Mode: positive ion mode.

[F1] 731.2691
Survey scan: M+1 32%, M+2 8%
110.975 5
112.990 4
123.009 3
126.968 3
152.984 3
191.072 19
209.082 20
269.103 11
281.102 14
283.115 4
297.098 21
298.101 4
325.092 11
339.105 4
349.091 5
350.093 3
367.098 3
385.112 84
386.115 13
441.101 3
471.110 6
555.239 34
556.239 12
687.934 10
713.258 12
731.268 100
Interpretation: Formula only (level 4): C38H44F2O10S, [M+H]+. tR 263 s. Collision energy 15.
Peaks: 731.268: precursor; 713.258: C38H43F2O9S+; 112.990: CH5O4S+; 110.975: CH3O4S+

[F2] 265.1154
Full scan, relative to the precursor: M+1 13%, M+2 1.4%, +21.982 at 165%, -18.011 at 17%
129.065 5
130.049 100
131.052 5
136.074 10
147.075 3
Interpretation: C13H16N2O4, seen as [M+H]+; assigned to Phenylacetylglutamine, NC(=O)CCC(NC(=O)Cc1ccccc1)C(=O)O. Class: Carboxylic acids and derivatives. Confidence 0.94. tR 138 s. Collision energy 15.
Peaks: 130.049: C5H8NO3+ (piece *C(CCC(N)=O)C(=O)O); 129.065: C5H9N2O2+
Candidates for C13H16N2O4 [M+H]+, with the chance of each: Phenylacetylglutamine, NC(=O)CCC(NC(=O)Cc1ccccc1)C(=O)O (0.94); not listed (0.06)

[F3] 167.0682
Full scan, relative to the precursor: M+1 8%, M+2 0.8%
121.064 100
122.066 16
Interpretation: C9H11O3+; most likely C9H10O3 as [M+H]+. No structure assigned. Confidence 0.98. tR 287 s. Collision energy 15.
Peaks: 121.064: C8H9O+
Candidates for C9H10O3 [M+H]+, with the chance of each: 3-Methoxyphenylacetic acid, COc1cccc(CC(=O)O)c1 (0.06); 2-(4-hydroxyphenyl)propionic acid, CC(C(=O)O)c1ccc(O)cc1 (0.06); not listed (0.88)

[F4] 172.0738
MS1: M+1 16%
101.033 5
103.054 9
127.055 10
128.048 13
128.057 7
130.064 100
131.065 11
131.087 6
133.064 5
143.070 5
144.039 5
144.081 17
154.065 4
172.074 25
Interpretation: C11H10NO+; most likely C11H9NO as [M+H]+. No structure assigned. Confidence 0.93. tR 223 s. Collision energy 15.
Peaks: 144.081: C10H10N+; 133.064: C9H9O+; 130.064: C9H8N+; 128.048: C9H6N+; 127.055: C10H7+; 103.054: C8H7+

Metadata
MS platform: Waters SYNAPT G2-S
